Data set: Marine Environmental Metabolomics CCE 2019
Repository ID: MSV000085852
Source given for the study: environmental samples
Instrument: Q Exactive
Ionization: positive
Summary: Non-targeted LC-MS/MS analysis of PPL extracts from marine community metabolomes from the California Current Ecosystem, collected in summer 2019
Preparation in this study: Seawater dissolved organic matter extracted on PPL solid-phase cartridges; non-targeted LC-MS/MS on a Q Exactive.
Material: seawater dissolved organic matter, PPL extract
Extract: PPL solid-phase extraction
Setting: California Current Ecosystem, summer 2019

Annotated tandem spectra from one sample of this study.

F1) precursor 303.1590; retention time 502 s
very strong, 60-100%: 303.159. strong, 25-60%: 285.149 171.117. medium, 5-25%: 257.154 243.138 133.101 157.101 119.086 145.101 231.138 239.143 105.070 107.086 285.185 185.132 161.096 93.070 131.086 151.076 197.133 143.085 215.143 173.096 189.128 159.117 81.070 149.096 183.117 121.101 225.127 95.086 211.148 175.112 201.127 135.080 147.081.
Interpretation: The ion is C18H23O4+. Estimated probability 1.00.
Peak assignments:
81.070 C6H9+
93.070 C7H9+
95.086 C7H11+
105.070 C8H9+ loss of C10H14O4
107.086 C8H11+ loss of C10H12O4
119.086 C9H11+ loss of C9H12O4
131.086 C10H11+ loss of C8H12O4
135.080 C9H11O+ loss of C9H12O3
143.085 C11H11+ loss of C7H12O4
147.081 C10H11O+ loss of C8H12O3
149.096 C10H13O+ loss of C8H10O3
151.076 C9H11O2+ loss of C9H12O2
159.117 C12H15+ loss of C6H8O4
161.096 C11H13O+ loss of C7H10O3
171.117 C13H15+ loss of C5H8O4
173.096 C12H13O+ loss of C6H10O3
175.112 C12H15O+ loss of C6H8O3
183.117 C14H15+ loss of C4H8O4
185.132 C14H17+ loss of C4H6O4
189.128 C13H17O+ loss of C5H6O3
197.133 C15H17+ loss of C3H6O4
201.127 C14H17O+ loss of C4H6O3
211.148 C16H19+ loss of C2H4O4
215.143 C15H19O+ loss of C3H4O3
225.127 C16H17O+ loss of C2H6O3
231.138 C15H19O2+ loss of C3H4O2
239.143 C17H19O+ loss of CH2O2 + H2O
243.138 C16H19O2+ loss of C2H4O2
257.154 C17H21O2+ loss of CH2O2
285.149 C18H21O3+ loss of H2O
303.159 C18H23O4+ (precursor)

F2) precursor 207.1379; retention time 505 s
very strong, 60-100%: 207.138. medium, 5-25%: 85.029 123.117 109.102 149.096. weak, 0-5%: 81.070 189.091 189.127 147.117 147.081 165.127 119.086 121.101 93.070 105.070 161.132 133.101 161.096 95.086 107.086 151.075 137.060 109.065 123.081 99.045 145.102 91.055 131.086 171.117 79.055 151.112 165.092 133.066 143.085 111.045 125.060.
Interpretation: The ion is C13H19O2+. Estimated probability 0.99.
Peak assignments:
79.055 C6H7+ loss of C7H12O2
81.070 C6H9+ loss of C7H10O2
85.029 C4H5O2+ loss of C9H14
91.055 C7H7+ loss of C6H12O2
93.070 C7H9+ loss of C6H10O2
95.086 C7H11+ loss of C6H8O2
99.045 C5H7O2+ loss of C8H12
105.070 C8H9+ loss of C5H10O2
107.086 C8H11+ loss of C5H8O2
109.065 C7H9O+ loss of C6H10O
109.102 C8H13+ loss of C5H6O2
111.045 C6H7O2+ loss of C7H12
119.086 C9H11+ loss of C4H8O2
123.081 C8H11O+ loss of C5H8O
123.117 C9H15+ loss of C4H4O2
125.060 C7H9O2+ loss of C6H10
131.086 C10H11+ loss of C3H8O2
133.066 C9H9O+ loss of C4H10O
137.060 C8H9O2+ loss of C5H10
143.085 C11H11+ loss of C2H8O2
147.081 C10H11O+ loss of C3H8O
147.117 C11H15+ loss of C2H4O2
149.096 C10H13O+ loss of C3H6O
151.075 C9H11O2+ loss of C4H8
151.112 C10H15O+ loss of C3H4O
161.096 C11H13O+ loss of C2H6O
161.132 C12H17+ loss of CH2O2
165.092 C10H13O2+ loss of C3H6
165.127 C11H17O+ loss of C2H2O
171.117 C13H15+ loss of 2 H2O
189.127 C13H17O+ loss of H2O
207.138 C13H19O2+ (precursor)

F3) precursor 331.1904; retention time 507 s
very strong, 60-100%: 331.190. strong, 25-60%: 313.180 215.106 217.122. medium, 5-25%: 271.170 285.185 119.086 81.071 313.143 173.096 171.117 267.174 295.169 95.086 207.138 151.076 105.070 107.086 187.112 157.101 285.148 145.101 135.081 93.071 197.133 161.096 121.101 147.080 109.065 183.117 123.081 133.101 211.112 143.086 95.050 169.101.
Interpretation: The ion is C20H27O4+. Estimated probability 1.00.
Peak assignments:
81.071 C6H9+
93.071 C7H9+
95.050 C6H7O+
95.086 C7H11+
105.070 C8H9+
107.086 C8H11+
109.065 C7H9O+
119.086 C9H11+
123.081 C8H11O+
135.081 C9H11O+ loss of C11H16O3
143.086 C11H11+ loss of C9H16O4
147.080 C10H11O+ loss of C10H16O3
151.076 C9H11O2+ loss of C11H16O2
161.096 C11H13O+ loss of C9H14O3
169.101 C13H13+ loss of C7H14O4
171.117 C13H15+ loss of C7H12O4
173.096 C12H13O+ loss of C8H14O3
183.117 C14H15+ loss of C6H12O4
187.112 C13H15O+ loss of C7H12O3
197.133 C15H17+ loss of C5H10O4
207.138 C13H19O2+ loss of C7H8O2
211.112 C15H15O+ loss of C5H12O3
215.106 C14H15O2+ loss of C6H12O2
217.122 C14H17O2+ loss of C6H10O2
267.174 C19H23O+ loss of CH2O2 + H2O
271.170 C18H23O2+ loss of C2H4O2
285.148 C18H21O3+ loss of C2H6O
285.185 C19H25O2+ loss of CH2O2
295.169 C20H23O2+ loss of 2 H2O
313.180 C20H25O3+ loss of H2O
331.190 C20H27O4+ (precursor)

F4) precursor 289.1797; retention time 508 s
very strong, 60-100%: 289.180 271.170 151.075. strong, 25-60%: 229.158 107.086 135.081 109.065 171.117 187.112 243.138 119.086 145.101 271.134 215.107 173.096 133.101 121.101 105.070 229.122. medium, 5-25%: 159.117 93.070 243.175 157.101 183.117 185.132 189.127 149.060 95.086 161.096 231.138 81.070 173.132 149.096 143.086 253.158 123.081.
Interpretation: The ion is C18H25O3+. Estimated probability 1.00.
Peak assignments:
81.070 C6H9+
93.070 C7H9+ loss of C11H16O3
95.086 C7H11+ loss of C11H14O3
105.070 C8H9+ loss of C10H16O3
107.086 C8H11+ loss of C10H14O3
109.065 C7H9O+ loss of C11H16O2
119.086 C9H11+ loss of C9H14O3
123.081 C8H11O+ loss of C10H14O2
135.081 C9H11O+ loss of C9H14O2
143.086 C11H11+ loss of C7H14O3
149.060 C9H9O2+ loss of C9H16O
149.096 C10H13O+ loss of C8H12O2
151.075 C9H11O2+ loss of C9H14O
159.117 C12H15+ loss of C6H10O3
161.096 C11H13O+ loss of C7H12O2
171.117 C13H15+ loss of C5H10O3
173.096 C12H13O+ loss of C6H12O2
173.132 C13H17+ loss of C5H8O3
183.117 C14H15+ loss of C4H10O3
185.132 C14H17+ loss of C4H8O3
187.112 C13H15O+ loss of C5H10O2
189.127 C13H17O+ loss of C5H8O2
215.107 C14H15O2+ loss of C4H10O
229.122 C15H17O2+ loss of C3H8O
229.158 C16H21O+ loss of C2H4O2
231.138 C15H19O2+ loss of C3H6O
243.138 C16H19O2+ loss of C2H6O
243.175 C17H23O+ loss of CH2O2
271.170 C18H23O2+ loss of H2O
289.180 C18H25O3+ (precursor)

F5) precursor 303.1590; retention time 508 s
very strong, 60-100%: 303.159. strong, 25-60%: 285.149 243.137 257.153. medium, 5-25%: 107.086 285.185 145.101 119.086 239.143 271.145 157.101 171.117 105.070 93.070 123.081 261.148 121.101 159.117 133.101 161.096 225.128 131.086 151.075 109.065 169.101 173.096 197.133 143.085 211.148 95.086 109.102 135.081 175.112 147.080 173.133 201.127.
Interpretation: The ion is C18H23O4+. Estimated probability 1.00.
Peak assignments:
93.070 C7H9+
95.086 C7H11+
105.070 C8H9+ loss of C10H14O4
107.086 C8H11+ loss of C10H12O4
109.065 C7H9O+ loss of C11H14O3
109.102 C8H13+ loss of C10H10O4
119.086 C9H11+ loss of C9H12O4
123.081 C8H11O+ loss of C10H12O3
131.086 C10H11+ loss of C8H12O4
135.081 C9H11O+ loss of C9H12O3
143.085 C11H11+ loss of C7H12O4
147.080 C10H11O+ loss of C8H12O3
151.075 C9H11O2+ loss of C9H12O2
159.117 C12H15+ loss of C6H8O4
161.096 C11H13O+ loss of C7H10O3
169.101 C13H13+ loss of C5H10O4
171.117 C13H15+ loss of C5H8O4
173.096 C12H13O+ loss of C6H10O3
173.133 C13H17+ loss of C5H6O4
175.112 C12H15O+ loss of C6H8O3
197.133 C15H17+ loss of C3H6O4
201.127 C14H17O+ loss of C4H6O3
211.148 C16H19+ loss of C2H4O4
225.128 C16H17O+ loss of C2H6O3
239.143 C17H19O+ loss of CH2O2 + H2O
257.153 C17H21O2+ loss of CH2O2
261.148 C16H21O3+ loss of C2H2O
285.149 C18H21O3+ loss of H2O
303.159 C18H23O4+ (precursor)
